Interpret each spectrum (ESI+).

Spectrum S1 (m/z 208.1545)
96.081 17 C6H10N+
98.096 18 C6H12N+
103.039 35 C4H7O3+
114.091 37 C6H12NO+
126.091 34 C7H12NO+
132.102 321 C6H14NO2+
146.117 229 C7H16NO2+
150.112 91 C6H16NO3+
208.154 999 C9H22NO4+ (precursor)
-> Ion formula C9H22NO4+; adduct and structure open. Confidence 1.00. Observed at 209 s.
Possible structures for C9H22NO4 [M]+ (probability): tris(2-hydroxyethyl)-(2-hydroxypropyl)azanium, CC(O)C[N+](CCO)(CCO)CCO 0.19; tris(2-hydroxyethyl)-(3-hydroxypropyl)azanium, OCCC[N+](CCO)(CCO)CCO 0.09; none of these 0.72

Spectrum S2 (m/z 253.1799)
98.096 190
107.086 159 C8H11+
109.101 193 C8H13+
121.101 160 C9H13+
123.080 212 C8H11O+
125.096 207 C8H13O+
135.080 194 C9H11O+
137.096 194 C9H13O+
138.128 201
139.111 195 C9H15O+
149.060 337
149.132 356 C11H17+
159.117 184 C12H15+
164.083 446 C10H12O2+•
175.148 209 C13H19+
177.127 385 C12H17O+
193.159 417 C13H21O+
196.169 680
217.159 776 C15H21O+
235.169 599 C15H23O2+
236.201 203
253.179 999 C15H25O3+ (precursor)
-> Ion C15H25O3+, likely [M+H]+ of C15H24O3; structure open. Confidence 0.93. Observed at 423 s.

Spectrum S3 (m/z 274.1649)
101.060 147 C5H9O2+
109.065 84 C7H9O+
111.044 155 C6H7O2+
111.080 307 C7H11O+
113.060 430 C6H9O2+
147.117 42 C11H15+
151.111 36
165.127 64 C11H17O+
169.122 158 C10H17O2+
175.112 65 C12H15O+
183.101 40 C10H15O3+
183.138 54 C11H19O2+
193.122 603 C12H17O2+
203.106 72 C13H15O2+
211.133 471 C12H19O3+
221.117 460 C13H17O3+
239.128 999 C13H19O4+
257.138 274 C13H21O5+
-> Ion formula C13H24NO5+; adduct and structure open. Confidence 1.00. Observed at 252 s.

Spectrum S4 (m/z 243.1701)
97.065 40 C6H9O+
99.092 125 C5H11N2+
115.075 72 C6H11O2+
139.086 999 C7H11N2O+
140.143 81 C9H18N+
179.118 194 C10H15N2O+
211.144 810 C11H19N2O2+
243.171 178 C12H23N2O3+ (precursor)
-> Ion C12H23N2O3+, likely [M+H]+ of C12H22N2O3; structure open. Confidence 0.80. Observed at 257 s.

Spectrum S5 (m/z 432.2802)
100.112 68
133.086 999 C6H13O3+ from *CCOCCOCCO
177.112 249 C8H17O4+ from *CCOCCOCCOCCO
221.138 38
371.227 30
415.253 117 C18H39O10+
-> [M+NH4]+ of C18H38O10: Nonaethylene glycol, OCCOCCOCCOCCOCCOCCOCCOCCOCCO. Class: Organooxygen compounds. Confidence 0.92. Observed at 237 s.
Possible structures for C18H38O10 [M+NH4]+ (probability): Nonaethylene glycol, OCCOCCOCCOCCOCCOCCOCCOCCOCCO 0.92; none of these 0.08

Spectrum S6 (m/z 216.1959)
106.109 53
136.046 41
146.036 45
180.163 48
191.938 55
198.185 999 C12H24NO+
216.195 346 C12H26NO2+ (precursor)
-> Ion C12H26NO2+, likely [M+H]+ of C12H25NO2; structure open. Confidence 0.94. Observed at 57 s.

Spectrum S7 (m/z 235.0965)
119.085 87 C9H11+
121.065 288 C8H9O+
137.096 111 C9H13O+
149.060 180 C9H9O2+
151.075 94 C9H11O2+
159.117 90
161.060 122 C10H9O2+
161.096 96 C11H13O+
161.132 103
175.112 89
175.148 95
177.127 252
179.070 159 C10H11O3+
189.091 199 C12H13O2+
189.128 132
189.164 92
193.086 89 C11H13O3+
193.159 253
217.086 999 C13H13O3+
217.123 155
217.159 201
235.096 280 C13H15O4+ (precursor)
-> Ion C13H15O4+, likely [M+H]+ of C13H14O4; structure open. Confidence 0.95. Observed at 353 s.

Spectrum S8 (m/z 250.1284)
100.076 98 C5H10NO+
116.071 114 C5H10NO2+
117.055 45 C5H9O3+
128.071 56 C6H10NO2+
160.097 999 C7H14NO3+
190.107 31
250.128 153 C10H20NO6+ (precursor)
-> Ion C10H20NO6+, likely [M+H]+ of C10H19NO6; structure open. Confidence 0.97. Observed at 288 s.

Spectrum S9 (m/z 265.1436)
113.060 52 C6H9O2+
119.049 72 C8H7O+
121.028 42 C7H5O2+
123.080 63 C8H11O+
125.060 48 C7H9O2+
137.060 88 C8H9O2+
137.096 68 C9H13O+
139.075 36
149.060 999 C9H9O2+
149.096 45 C10H13O+
165.054 57 C9H9O3+
165.091 68 C10H13O2+
177.127 34
191.107 41 C12H15O2+
195.099 42
201.127 34
205.122 51 C13H17O2+
207.137 39
219.138 461 C14H19O2+
247.133 604 C15H19O3+
247.169 69
265.142 373 C15H21O4+ (precursor)
-> Ion formula C15H21O4+; adduct and structure open. Confidence 1.00. Observed at 314 s.

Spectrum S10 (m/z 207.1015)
133.065 48 C9H9O+
133.101 35
149.096 51
161.060 42
161.096 61 C11H13O+
161.132 31
189.091 999 C12H13O2+
207.102 541 C12H15O3+ (precursor)
-> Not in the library, but it fragments like 1-acetyl-2,4-dimethoxybenzene (COc1ccc(C(C)=O)c(OC)c1) offset by +26.0157 = +C2H2. Ion C12H15O3+, neutral C12H14O3. The scaffold is a hypothesis. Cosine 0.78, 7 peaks. Observed at 425 s.

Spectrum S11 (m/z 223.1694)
107.085 63 C8H11+
109.101 98 C8H13+
121.101 77 C9H13+
123.080 71 C8H11O+
133.101 65 C10H13+
137.096 65 C9H13O+
147.117 88 C11H15+
149.059 222
149.096 131 C10H13O+
149.132 73 C11H17+
151.112 49 C10H15O+
153.091 55 C9H13O2+
163.148 137 C12H19+
165.127 418 C11H17O+
167.106 61 C10H15O2+
177.127 63 C12H17O+
179.106 68 C11H15O2+
187.148 92 C14H19+
191.142 54 C13H19O+
205.122 104
205.158 257 C14H21O+
223.168 999 C14H23O2+ (precursor)
-> Ion C14H23O2+, likely [M+H]+ of C14H22O2; structure open. Confidence 0.97. Observed at 412 s.

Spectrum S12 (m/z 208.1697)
93.070 102 C7H9+
95.085 99 C7H11+
96.081 81 C6H10N+
107.085 106 C8H11+
110.096 159 C7H12N+
121.101 105 C9H13+
124.112 295 C8H14N+
134.104 73
137.107 68
138.128 202 C9H16N+
148.076 50
148.114 38
149.059 104
149.096 313 C10H13O+
150.099 133
162.135 60
163.148 109 C12H19+
180.174 999 C12H22N+
190.119 62
190.133 75
190.159 128 C13H20N+
208.169 966 C13H22NO+ (precursor)
-> Ion formula C13H22NO+; adduct and structure open. Confidence 0.93. Observed at 333 s.

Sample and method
Sample origin: Homo sapiens
Mass spectrometer: LTQ Orbitrap Velos
Method: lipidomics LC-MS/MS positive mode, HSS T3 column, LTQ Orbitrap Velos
Treatment: icMERS-CoV infection
Time: 48 h
Material: primary human airway epithelial cells
Study: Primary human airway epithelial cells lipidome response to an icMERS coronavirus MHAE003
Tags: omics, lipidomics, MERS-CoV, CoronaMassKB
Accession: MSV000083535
